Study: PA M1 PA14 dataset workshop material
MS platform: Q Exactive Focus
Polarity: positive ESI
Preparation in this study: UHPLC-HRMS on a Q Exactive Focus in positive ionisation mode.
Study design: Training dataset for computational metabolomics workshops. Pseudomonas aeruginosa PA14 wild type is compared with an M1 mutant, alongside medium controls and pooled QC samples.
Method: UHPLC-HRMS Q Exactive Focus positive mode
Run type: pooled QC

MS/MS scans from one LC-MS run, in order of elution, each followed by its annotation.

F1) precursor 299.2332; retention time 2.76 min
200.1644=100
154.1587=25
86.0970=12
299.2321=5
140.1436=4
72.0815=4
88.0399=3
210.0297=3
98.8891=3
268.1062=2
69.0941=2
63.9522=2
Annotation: Ion formula probably C16H31N2O3+.
Fragment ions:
  299.2321: precursor
  200.1644: C11H22NO2+ (C5H9NO lost)
  154.1587: C10H20N+
  140.1436: C9H18N+
  86.0970: C5H12N+

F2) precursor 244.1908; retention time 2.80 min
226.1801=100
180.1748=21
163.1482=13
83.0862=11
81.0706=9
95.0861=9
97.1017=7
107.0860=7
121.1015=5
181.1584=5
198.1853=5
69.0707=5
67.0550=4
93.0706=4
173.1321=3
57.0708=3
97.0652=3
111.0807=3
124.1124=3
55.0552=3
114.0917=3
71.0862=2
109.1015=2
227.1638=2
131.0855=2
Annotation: Ion C13H26NO3+, likely [M+H]+ of C13H25NO3; structure open. Likely class: Fatty Acyls.
Fragment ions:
  226.1801: C13H24NO2+ (H2O lost)
  198.1853: C12H24NO+ (CH2O2 lost)
  181.1584: C12H21O+ (CH5NO2 lost)
  180.1748: C12H22N+ (CH2O2 + H2O lost)
  163.1482: C12H19+ (CH7NO3 lost)
  121.1015: C9H13+
  107.0860: C8H11+
  97.1017: C7H13+
  95.0861: C7H11+
  83.0862: C6H11+
  81.0706: C6H9+
  69.0707: C5H9+
Candidates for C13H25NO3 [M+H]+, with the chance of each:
  13-amino-13-oxotridecanoic acid, NC(=O)CCCCCCCCCCCC(=O)O (in silico) 0.21
  something else 0.79

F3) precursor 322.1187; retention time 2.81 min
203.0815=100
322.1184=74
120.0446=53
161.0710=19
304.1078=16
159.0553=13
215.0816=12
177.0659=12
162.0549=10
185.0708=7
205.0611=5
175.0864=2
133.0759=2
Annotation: Ion C18H16N3O3+, likely [M+H]+ of C18H15N3O3; structure open.
Fragment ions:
  322.1184: precursor
  304.1078: C18H14N3O2+ (H2O lost)
  215.0816: C12H11N2O2+
  205.0611: C10H9N2O3+
  203.0815: C11H11N2O2+
  185.0708: C11H9N2O+
  177.0659: C9H9N2O2+
  162.0549: C9H8NO2+
  161.0710: C9H9N2O+
  159.0553: C9H7N2O+
  120.0446: C7H6NO+

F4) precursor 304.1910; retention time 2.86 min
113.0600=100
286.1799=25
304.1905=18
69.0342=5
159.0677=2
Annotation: Composition C18H26NO3+; not identified further. Likely class: Quinolines and derivatives.
Fragment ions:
  304.1905: precursor
  286.1799: C18H24NO2+ (H2O lost)
  113.0600: C6H9O2+
  69.0342: C4H5O+

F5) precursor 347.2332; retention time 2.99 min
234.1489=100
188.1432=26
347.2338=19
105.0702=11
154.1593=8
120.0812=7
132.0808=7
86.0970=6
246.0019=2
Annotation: Ion C20H31N2O3+, likely [M+H]+ of C20H30N2O3; structure open.
Fragment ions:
  347.2338: precursor
  234.1489: C14H20NO2+
  188.1432: C13H18N+
  154.1593: C10H20N+
  132.0808: C9H10N+
  120.0812: C8H10N+
  105.0702: C8H9+
  86.0970: C5H12N+
Candidates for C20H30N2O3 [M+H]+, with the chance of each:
  CC(C)CC(NC(Cc1ccccc1)C(=O)N1CCCCC1)C(=O)O (in silico) 0.11
  something else 0.89

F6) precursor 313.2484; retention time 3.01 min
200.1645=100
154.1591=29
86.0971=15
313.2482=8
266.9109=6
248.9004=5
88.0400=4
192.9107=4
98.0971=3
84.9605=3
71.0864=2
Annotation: Ion formula probably C17H33N2O3+.
Fragment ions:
  313.2482: precursor
  200.1645: C11H22NO2+
  154.1591: C10H20N+
  88.0400: C3H6NO2+
  86.0971: C5H12N+

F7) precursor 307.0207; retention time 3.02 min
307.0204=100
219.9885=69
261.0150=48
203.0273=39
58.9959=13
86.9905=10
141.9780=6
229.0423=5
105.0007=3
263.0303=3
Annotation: Composition C13H11N2O3S2+; not identified further. Likely class: Carboxylic acids and derivatives.
Fragment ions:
  307.0204: precursor
  263.0303: C12H11N2OS2+ (CO2 lost)
  261.0150: C12H9N2OS2+ (CH2O2 lost)
  229.0423: C12H9N2OS+ (CH2O2S lost)
  219.9885: C10H6NOS2+ (C3H5NO2 lost)
  203.0273: C10H7N2OS+
  141.9780: C5H4NS2+
  105.0007: C3H5O2S+
  86.9905: C3H3OS+
  58.9959: C2H3S+

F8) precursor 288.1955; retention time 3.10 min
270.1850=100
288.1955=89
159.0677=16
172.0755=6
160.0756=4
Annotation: Composition C18H26NO2+; not identified further. Likely class: Quinolines and derivatives.
Fragment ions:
  288.1955: precursor
  270.1850: C18H24NO+ (H2O lost)
  172.0755: C11H10NO+
  159.0677: C10H9NO+•

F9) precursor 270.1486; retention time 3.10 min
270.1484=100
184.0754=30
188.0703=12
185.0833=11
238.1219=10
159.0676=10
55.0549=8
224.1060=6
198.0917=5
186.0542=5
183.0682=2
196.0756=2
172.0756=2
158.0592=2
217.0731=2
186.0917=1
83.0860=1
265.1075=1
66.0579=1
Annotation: Best formula C17H19NO2 as [M+H]+; not identified further.
Fragment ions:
  270.1484: precursor
  238.1219: C16H16NO+ (CH4O lost)
  198.0917: C13H12NO+ (C4H8O lost)
  196.0756: C13H10NO+ (C4H10O lost)
  188.0703: C11H10NO2+ (C6H10 lost)
  186.0917: C12H12NO+ (C5H8O lost)
  185.0833: C12H11NO+•
  184.0754: C12H10NO+ (C5H10O lost)
  172.0756: C11H10NO+ (C6H10O lost)
  159.0676: C10H9NO+•
  83.0860: C6H11+
  55.0549: C4H7+

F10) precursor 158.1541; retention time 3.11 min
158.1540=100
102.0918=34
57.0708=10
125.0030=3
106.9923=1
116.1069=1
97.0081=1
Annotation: Ion C9H20NO+, likely [M+H]+ of C9H19NO; structure open.
Fragment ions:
  158.1540: precursor
  102.0918: C5H12NO+ (C4H8 lost)
  57.0708: C4H9+

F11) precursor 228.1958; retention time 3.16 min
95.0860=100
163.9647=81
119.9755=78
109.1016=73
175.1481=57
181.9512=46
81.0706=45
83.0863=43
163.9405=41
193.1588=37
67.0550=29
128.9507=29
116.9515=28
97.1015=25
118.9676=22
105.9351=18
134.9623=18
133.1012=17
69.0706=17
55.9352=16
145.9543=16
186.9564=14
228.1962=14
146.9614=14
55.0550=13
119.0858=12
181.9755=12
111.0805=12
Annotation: Composition C13H26NO2+; not identified further.
Fragment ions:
  228.1962: precursor
  193.1588: C13H21O+ (H2O + NH3 lost)
  175.1481: C13H19+ (2 H2O + NH3 lost)
  133.1012: C10H13+ (C3H13NO2 lost)
  119.0858: C9H11+
  111.0805: C7H11O+
  109.1016: C8H13+
  97.1015: C7H13+
  95.0860: C7H11+
  83.0863: C6H11+
  81.0706: C6H9+
  69.0706: C5H9+
  67.0550: C5H7+
  55.0550: C4H7+

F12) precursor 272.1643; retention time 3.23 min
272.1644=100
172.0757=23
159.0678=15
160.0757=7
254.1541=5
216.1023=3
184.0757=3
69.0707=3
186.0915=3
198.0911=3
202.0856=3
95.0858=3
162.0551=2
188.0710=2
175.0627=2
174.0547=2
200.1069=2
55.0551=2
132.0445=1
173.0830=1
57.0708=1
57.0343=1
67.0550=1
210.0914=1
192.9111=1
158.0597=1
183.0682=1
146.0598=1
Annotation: Ion C17H22NO2+, likely [M+H]+ of C17H21NO2; structure open.
Fragment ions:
  272.1644: precursor
  254.1541: C17H20NO+ (H2O lost)
  216.1023: C13H14NO2+ (C4H8 lost)
  202.0856: C12H12NO2+ (C5H10 lost)
  200.1069: C13H14NO+ (C4H8O lost)
  198.0911: C13H12NO+ (C4H10O lost)
  188.0710: C11H10NO2+ (C6H12 lost)
  186.0915: C12H12NO+ (C5H10O lost)
  184.0757: C12H10NO+ (C5H12O lost)
  174.0547: C10H8NO2+ (C7H14 lost)
  172.0757: C11H10NO+
  162.0551: C9H8NO2+
  160.0757: C10H10NO+
  159.0678: C10H9NO+•
  132.0445: C8H6NO+
  95.0858: C7H11+
  69.0707: C5H9+
  67.0550: C5H7+
  57.0708: C4H9+
  57.0343: C3H5O+
  55.0551: C4H7+
Candidates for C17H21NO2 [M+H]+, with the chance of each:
  2-heptyl-4-oxo-1H-quinoline-3-carbaldehyde, CCCCCCCc1[nH]c2ccccc2c(=O)c1C=O 0.09
  CCCCCCC=Cc1cc(=O)c2ccccc2n1O (in silico) 0.06
  something else 0.85
